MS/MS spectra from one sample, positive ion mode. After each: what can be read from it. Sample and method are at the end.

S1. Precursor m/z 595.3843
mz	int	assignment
81.0700	33	C6H9+
85.0648	20	C5H9O+
93.0699	9	C7H9+
95.0854	23	C7H11+
99.0805	10	C6H11O+
107.0854	19	C8H11+
109.1012	28	C8H13+
119.0854	9	C9H11+
121.1013	18	C9H13+
123.1167	11	C9H15+
125.0960	9	C8H13O+
133.1014	11	C10H13+
135.1168	17	C10H15+
141.0182	24	C6H5O4+
147.1169	14	C11H15+
149.1325	17	C11H17+
159.1170	12	C12H15+
161.1326	18	C12H17+
163.1483	14	C12H19+
175.1482	13	C13H19+
177.1638	10	C13H21+
187.1479	13	C14H19+
189.1640	18	C14H21+
201.1639	23	C15H21+
203.1792	18	C15H23+
213.1638	9	C16H21+
215.1796	26	C16H23+
229.1944	10	C17H25+
241.1932	9
255.2103	29	C19H27+
257.2267	9	C19H29+
283.2416	21	C21H31+
365.3203	24	C27H41+
383.3311	100	C27H43O+
384.3343	14
401.3416	29	C27H45O2+
-> Composition C33H55O9+; not identified further. Eluted at 4.9 min.

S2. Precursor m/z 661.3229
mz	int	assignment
136.0751	2
164.0705	33	C9H10NO2+
166.0863	12	C9H12NO2+
180.1023	19	C10H14NO2+
195.1174	2
329.1486	12	C18H21N2O4+
331.1649	56	C18H23N2O4+
343.1654	100	C19H23N2O4+
344.1689	8
494.2290	9	C27H32N3O6+
496.2423	4	C27H34N3O6+
508.2452	10	C28H34N3O6+
-> Composition C36H45N4O8+; not identified further. Eluted at 4.8 min.

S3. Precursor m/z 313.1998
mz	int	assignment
67.0545	22	C5H7+
69.0701	25	C5H9+
79.0544	17	C6H7+
81.0701	44	C6H9+
83.0858	17	C6H11+
85.0285	100	C4H5O2+
91.0543	14	C7H7+
93.0699	40	C7H9+
95.0855	63	C7H11+
105.0700	21	C8H9+
107.0854	29	C8H11+
109.1012	37	C8H13+
113.0961	13	C7H13O+
119.0857	24	C9H11+
121.1014	29	C9H13+
123.1169	19	C9H15+
131.0855	21	C10H11+
133.1013	29	C10H13+
135.1169	19	C10H15+
147.1165	23	C11H15+
149.1327	14	C11H17+
159.1169	13	C12H15+
161.0961	18	C11H13O+
161.1328	17	C12H17+
175.1486	14	C13H19+
189.1638	14	C14H21+
199.1483	16	C15H19+
213.1640	17	C16H21+
217.1589	16	C15H21O+ (C2H8O4 lost)
231.1744	29	C16H23O+ (CH6O4 lost)
235.1692	19	C15H23O2+ (C2H6O3 lost)
241.1579	13	C17H21O+ (H8O4 lost)
249.1850	25	C16H25O2+ (CH2O2 + H2O lost)
259.1694	51	C17H23O2+ (3 H2O lost)
277.1799	25	C17H25O3+ (2 H2O lost)
277.2162	17
-> Best ion formula, uncertain: C17H29O5+. Eluted at 4.7 min.

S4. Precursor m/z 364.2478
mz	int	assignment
60.0813	22	C3H10N+
67.0545	6	C5H7+
69.0702	7	C5H9+
79.0544	6	C6H7+
81.0701	16	C6H9+
83.0856	3
85.0285	100	C4H5O2+
91.0542	8	C7H7+
93.0700	6	C7H9+
95.0854	12	C7H11+
105.0698	14	C8H9+
107.0857	10	C8H11+
109.1012	7	C8H13+
117.0697	3
119.0855	10	C9H11+
121.1014	3
129.0700	7	C10H9+
131.0855	6	C10H11+
133.0646	11	C9H9O+
133.1012	7	C10H13+
135.1170	8	C10H15+
143.0856	6	C11H11+
144.1024	6	C7H14NO2+
145.1017	3
147.0804	6	C10H11O+
147.1171	3
157.0497	4
159.1170	9	C12H15+
161.1327	26	C12H17+
175.1482	8	C13H19+
185.1324	16	C14H17+
203.1432	12	C14H19O+
299.1160	9
329.1737	3
329.2110	3
364.2491	93	C21H34NO4+ (precursor)
-> Composition C21H34NO4+; not identified further. Class: Fatty Acyls. Eluted at 4.7 min.

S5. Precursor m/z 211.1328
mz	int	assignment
55.0547	8	C4H7+
57.0338	5	C3H5O+
57.0703	6	C4H9+
67.0545	12	C5H7+
69.0702	21	C5H9+
71.0495	5	C4H7O+
79.0541	8	C6H7+
81.0700	31	C6H9+
83.0853	8	C6H11+
88.9526	24
91.0541	11	C7H7+
93.0698	12	C7H9+
95.0855	35	C7H11+
99.0438	6	C5H7O2+
105.0335	20	C7H5O+
105.0699	27	C8H9+
107.0851	7	C8H11+
109.0653	17	C7H9O+
109.1012	25	C8H13+
119.0854	18	C9H11+ (C3H8O3 lost)
121.1010	6	C9H13+ (C3H6O3 lost)
123.0808	8	C8H11O+ (C4H8O2 lost)
133.1012	73	C10H13+ (C2H6O3 lost)
134.1041	6
137.0596	35	C8H9O2+ (C4H10O lost)
142.0474	6
147.1169	100	C11H15+ (CH2O2 + H2O lost)
147.9902	6
149.0593	34	C9H9O2+ (C3H10O lost)
151.0754	9	C9H11O2+ (C3H8O lost)
151.1117	21	C10H15O+ (C2H4O2 lost)
155.8277	5
165.1271	38	C11H17O+ (CH2O2 lost)
175.1114	12	C12H15O+ (2 H2O lost)
193.1223	71	C12H17O2+ (H2O lost)
211.1305	12	C12H19O3+ (precursor)
-> Composition C12H19O3+; not identified further. Eluted at 4.9 min.

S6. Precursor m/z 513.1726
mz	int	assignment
76.0395	4
81.0699	4
140.0678	2
229.0839	4
336.2229	5
337.1409	100	C19H22NaO4+
337.2341	56
338.1429	8
513.1727	17	C25H30NaO10+ (precursor)
-> Ion C25H30NaO10+, likely [M+Na]+ of C25H30O10; structure open. Eluted at 4.7 min.

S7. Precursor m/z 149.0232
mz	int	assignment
56.0301	2
67.9353	3
79.0544	5
86.0600	2
91.0540	3
93.0698	25
95.0307	4
95.0489	6
99.0034	5
105.0334	100	C7H5O+ (CO2 lost)
105.0700	4
106.0363	3
107.0855	15
121.0284	14	C7H5O2+ (CO lost)
121.0647	5
121.1014	5
122.0190	18
126.0550	3
126.9718	4
130.1198	3
132.0040	3
149.0234	67	C8H5O3+ (precursor)
-> Composition C8H5O3+; not identified further. Eluted at 4.9 min.

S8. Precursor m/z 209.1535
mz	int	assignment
55.0549	12	C4H7+
56.9654	12
67.0546	22	C5H7+
69.0703	19	C5H9+
79.0544	25	C6H7+
81.0700	42	C6H9+
84.9598	78
91.0541	11	C7H7+
93.0699	79	C7H9+
95.0857	46	C7H11+
97.0650	11	C6H9O+
102.9706	20
107.0855	55	C8H11+
109.1014	12	C8H13+
111.0805	6	C7H11O+ (C6H10O lost)
121.0650	27	C8H9O+ (C5H12O lost)
121.1012	30	C9H13+ (C4H8O2 lost)
123.1174	7	C9H15+ (C4H6O2 lost)
131.0857	16	C10H11+ (C3H10O2 lost)
135.0806	31	C9H11O+ (C4H10O lost)
139.0755	13	C8H11O2+ (C5H10 lost)
143.9970	23
145.1012	14	C11H13+ (C2H8O2 lost)
147.1168	17	C11H15+ (C2H6O2 lost)
149.0600	6
149.0961	15	C10H13O+ (C3H8O lost)
149.1326	100	C11H17+ (C2H4O2 lost)
153.0910	12	C9H13O2+ (C4H8 lost)
157.0701	17
163.1483	22	C12H19+ (CH2O2 lost)
173.1334	21	C13H17+ (2 H2O lost)
181.1585	13	C12H21O+ (CO lost)
185.9876	7
191.1070	7
191.1430	37	C13H19O+ (H2O lost)
209.1535	52	C13H21O2+ (precursor)
-> Composition C13H21O2+; not identified further. Eluted at 4.9 min.

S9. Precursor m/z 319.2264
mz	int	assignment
59.0496	12	C3H7O+
81.0700	11	C6H9+
93.0700	7	C7H9+
95.0855	20	C7H11+
105.0698	6	C8H9+
107.0856	11	C8H11+
109.1012	30	C8H13+
119.0855	10	C9H11+
121.1012	30	C9H13+
123.1169	10	C9H15+
125.0961	7	C8H13O+
131.0855	5	C10H11+
133.1011	11	C10H13+
135.1167	14	C10H15+
139.1117	12	C9H15O+
145.1013	9	C11H13+
147.1169	15	C11H15+
149.1326	10	C11H17+
159.1167	11	C12H15+
161.1325	6	C12H17+
165.1276	17	C11H17O+
173.1322	9	C13H17+
177.1277	5	C12H17O+
191.1431	13	C13H19O+
193.1223	6	C12H17O2+
199.1483	8	C15H19+
215.1805	5
227.1800	7	C17H23+ (C3H8O3 lost)
255.2107	54	C19H27+ (CH2O2 + H2O lost)
256.2145	5
259.2048	5	C18H27O+ (C2H4O2 lost)
273.2210	63	C19H29O+ (CH2O2 lost)
274.2243	6
283.2056	15	C20H27O+ (2 H2O lost)
301.2155	44	C20H29O2+ (H2O lost)
319.2262	100	C20H31O3+ (precursor)
-> Composition C20H31O3+; not identified further. Eluted at 4.7 min.

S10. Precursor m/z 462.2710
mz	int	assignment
67.0546	56	C5H7+
69.0702	13	C5H9+
79.0543	11	C6H7+
81.0700	88	C6H9+
83.0857	12	C6H11+
85.0648	13	C5H9O+
93.0699	24	C7H9+
95.0856	55	C7H11+
97.1010	11	C7H13+
107.0854	23	C8H11+
109.1013	31	C8H13+
119.0856	13	C9H11+
121.1012	40	C9H13+
123.1168	35	C9H15+
131.0856	13	C10H11+
133.1009	19	C10H13+
135.0802	13	C9H11O+
135.1168	35	C10H15+
137.1323	22	C10H17+
141.0185	13	C6H5O4+
145.1014	13	C11H13+
149.0960	24	C10H13O+
149.1326	16	C11H17+
159.1171	13	C12H15+
163.1118	23	C11H15O+
173.1322	10	C13H17+
177.1270	11	C12H17O+
181.1227	17	C11H17O2+
191.1796	18	C14H23+
195.1378	17	C12H19O2+
205.1949	10	C15H25+
209.1174	32	C12H17O3+
215.1799	26	C16H23+
233.1895	28	C16H25O+
251.1272	16	C14H19O4+
251.2003	100	C16H27O2+
-> Ion C22H40NO9+, likely [M+NH4]+ of C22H36O9; structure open. Eluted at 4.8 min.

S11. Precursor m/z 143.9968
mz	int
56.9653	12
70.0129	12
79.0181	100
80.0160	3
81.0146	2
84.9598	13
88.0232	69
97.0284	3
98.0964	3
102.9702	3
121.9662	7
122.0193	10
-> No annotation. Eluted at 4.7 min.

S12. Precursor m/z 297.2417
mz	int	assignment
55.0548	15	C4H7+
57.0703	11	C4H9+
67.0545	43	C5H7+
69.0702	28	C5H9+
79.0544	17	C6H7+
81.0700	69	C6H9+
83.0857	16	C6H11+
93.0699	25	C7H9+
95.0855	64	C7H11+
97.0647	9	C6H9O+
97.1012	23	C7H13+
105.0698	9	C8H9+
107.0855	26	C8H11+
109.1012	40	C8H13+
119.0855	9	C9H11+
121.1011	26	C9H13+
123.1168	19	C9H15+
125.0963	18	C8H13O+
131.0857	7	C10H11+
133.0648	100	C9H9O+
133.1011	14	C10H13+
135.0807	7	C9H11O+
135.1168	24	C10H15+
137.1325	13	C10H17+
145.1013	7	C11H13+
147.1167	9	C11H15+
149.1328	11	C11H17+
153.1274	8	C10H17O+
159.1169	7	C12H15+
161.1321	9	C12H17+
173.1328	12
189.1120	7
253.1367	13
261.1849	7
261.2213	23	C18H29O+ (2 H2O lost)
279.2314	49	C18H31O2+ (H2O lost)
-> Composition C18H33O3+; not identified further. Possibly formed in the source. Eluted at 4.8 min.

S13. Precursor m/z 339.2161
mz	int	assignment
67.0546	20	C5H7+
69.0702	10	C5H9+
79.0545	9	C6H7+
81.0701	32	C6H9+
85.0285	100	C4H5O2+
91.0541	11	C7H7+
93.0700	28	C7H9+
95.0857	30	C7H11+
99.0807	10	C6H11O+
105.0698	9	C8H9+
107.0857	24	C8H11+
109.1009	21	C8H13+
119.0857	21	C9H11+
121.1009	24	C9H13+
123.1170	9	C9H15+
133.1013	21	C10H13+
135.1169	9	C10H15+
145.1014	23	C11H13+
147.1170	10	C11H15+
157.1010	10	C12H13+
159.1167	20	C12H15+
173.0959	11	C12H13O+
175.1117	10	C12H15O+
179.1428	10	C12H19O+
187.1120	10
215.1442	10
257.1535	12	C17H21O2+ (C2H10O3 lost)
257.1910	9	C18H25O+ (CH6O4 lost)
267.1746	11	C19H23O+ (H8O4 lost)
275.2005	29	C18H27O2+ (CH2O2 + H2O lost)
279.1591	9	C16H23O4+ (C3H8O lost)
285.1848	25	C19H25O2+ (3 H2O lost)
303.1624	9
303.1931	38
321.2053	24	C19H29O4+ (H2O lost)
339.2118	43
-> Composition C19H31O5+; not identified further. Eluted at 4.8 min.

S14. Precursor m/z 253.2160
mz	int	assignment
55.0547	37	C4H7+
57.0703	35	C4H9+
67.0545	34	C5H7+
69.0701	98	C5H9+
71.0859	18	C5H11+
79.0545	16	C6H7+
81.0701	75	C6H9+
83.0856	58	C6H11+
91.0541	19	C7H7+
93.0699	28	C7H9+
95.0855	76	C7H11+
97.1012	66	C7H13+
99.0807	18	C6H11O+
105.0698	21	C8H9+
107.0854	32	C8H11+
109.1011	42	C8H13+
111.1166	36	C8H15+
119.0857	44	C9H11+
121.1010	40	C9H13+
123.0805	9	C8H11O+
123.1169	31	C9H15+
133.1009	53	C10H13+
135.1170	32	C10H15+
137.1326	19	C10H17+
147.1167	49
151.1118	18	C10H15O+
161.1322	51
165.1275	18	C11H17O+ (C5H12O lost)
179.1433	18	C12H19O+ (C4H10O lost)
189.1637	10	C14H21+ (C2H8O2 lost)
191.1798	15	C14H23+ (C2H6O2 lost)
193.1951	25	C14H25+ (C2H4O2 lost)
217.1226	17
217.1953	100	C16H25+ (2 H2O lost)
235.1337	10
235.2054	46	C16H27O+ (H2O lost)
-> Composition C16H29O2+; not identified further. Eluted at 4.8 min.

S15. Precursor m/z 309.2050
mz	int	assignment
67.0544	28	C5H7+
69.0702	27	C5H9+
81.0700	45	C6H9+
85.0285	72	C4H5O2+
91.0542	18	C7H7+
93.0699	43	C7H9+
95.0855	46	C7H11+
105.0700	22	C8H9+
107.0853	38	C8H11+
109.1017	26	C8H13+
119.0856	40	C9H11+
121.1013	41	C9H13+
123.0804	38	C8H11O+
131.0856	29	C10H11+
133.1010	39	C10H13+
135.1168	24	C10H15+
145.1011	100	C11H13+
147.1171	36	C11H15+
149.1328	35	C11H17+
157.1017	32	C12H13+
159.1170	22	C12H15+
161.0963	21	C11H13O+
161.1327	20	C12H17+
171.1171	27
175.1119	32	C12H15O+
199.1484	19	C15H19+
213.1638	23	C16H21+ (C2H8O4 lost)
227.1792	40	C17H23+ (CH6O4 lost)
231.1742	25	C16H23O+ (C2H6O3 lost)
245.1901	43	C17H25O+ (CH2O2 + H2O lost)
249.1852	21	C16H25O2+ (C2H4O2 lost)
255.1739	23	C18H23O+ (3 H2O lost)
263.2007	47	C17H27O2+ (CH2O2 lost)
273.1843	97	C18H25O2+ (2 H2O lost)
291.1947	98	C18H27O3+ (H2O lost)
309.2035	33	C18H29O4+ (precursor)
-> The ion is best explained as C18H29O4+. Eluted at 4.8 min.

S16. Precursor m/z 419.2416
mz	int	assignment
57.0705	2	C4H9+
67.0547	3	C5H7+
69.0701	4	C5H9+
81.0699	11	C6H9+
85.0649	2	C5H9O+
93.0699	3	C7H9+
95.0855	11	C7H11+
107.0857	4	C8H11+
109.1013	4	C8H13+
119.0857	4	C9H11+
121.1012	4	C9H13+
133.1011	3	C10H13+
135.1160	3	C10H15+
153.0910	3	C9H13O2+
159.0795	2	C11H11O+
217.1594	3	C15H21O+
355.1448	3
401.2320	11	C24H33O5+ (H2O lost)
419.2423	100	C24H35O6+ (precursor)
-> Best ion formula, uncertain: C24H35O6+. Eluted at 4.7 min.

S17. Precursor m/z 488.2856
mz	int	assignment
67.0546	27	C5H7+
69.0702	14	C5H9+
79.0544	10	C6H7+
81.0700	35	C6H9+
85.0646	7	C5H9O+
91.0544	11	C7H7+
93.0698	27	C7H9+
95.0856	54	C7H11+
97.0649	7	C6H9O+
105.0697	11	C8H9+
107.0855	30	C8H11+
109.1014	42	C8H13+
117.0705	10	C9H9+
119.0855	14	C9H11+
121.1012	50	C9H13+
123.1168	14	C9H15+
131.0860	8	C10H11+
133.1011	14	C10H13+
135.1167	38	C10H15+
141.0182	10	C6H5O4+
147.1164	13	C11H15+
149.0959	37	C10H13O+
149.1326	23	C11H17+
161.0961	8	C11H13O+
163.1488	10	C12H19+
167.1062	34	C10H15O2+
181.1225	7	C11H17O2+
217.1953	9	C16H25+
231.1750	13	C16H23O+
241.1956	9	C18H25+
259.1689	12	C17H23O2+
259.2052	24	C18H27O+
277.1833	12
277.2155	100	C18H29O2+
303.0837	7
347.6751	7
-> Ion C24H42NO9+, likely [M+NH4]+ of C24H38O9; structure open. Eluted at 4.8 min.

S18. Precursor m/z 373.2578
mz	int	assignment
67.0546	38	C5H7+
69.0702	27	C5H9+
79.0544	15	C6H7+
81.0700	100	C6H9+
85.0285	28	C4H5O2+
85.0648	50	C5H9O+
93.0699	51	C7H9+
95.0855	91	C7H11+
99.0806	50	C6H11O+
105.0698	17	C8H9+
107.0856	61	C8H11+
109.1013	33	C8H13+
119.0854	17	C9H11+
121.1011	37	C9H13+
133.1012	63	C10H13+
135.1169	37	C10H15+
145.1017	76	C11H13+
147.1171	17	C11H15+
149.0961	34	C10H13O+
149.1328	30	C11H17+
159.1167	34	C12H15+
161.1326	35	C12H17+
167.1068	29	C10H15O2+
169.1591	15	C11H21O+
171.1182	44
173.1324	16	C13H17+
185.1326	32	C14H17+
199.1481	27	C15H19+
211.1148	16
215.1793	15
301.1826	15
301.2148	95
303.1960	15	C19H27O3+ (CH10O3 lost)
309.2571	43
319.2285	44
355.2631	54
-> Ion C20H37O6+, likely [M+H]+ of C20H36O6; structure open. Eluted at 4.8 min.

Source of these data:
Species: Homo sapiens
Acquired on: Q Exactive
Study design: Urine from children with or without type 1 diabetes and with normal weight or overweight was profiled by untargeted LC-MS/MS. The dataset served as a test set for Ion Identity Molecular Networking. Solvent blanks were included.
Material: urine
Method: C18 RP-UHPLC, positive mode, Q Exactive
Project: IIN - Seed Urine Data
Tags: Urine, Diabetes, Human
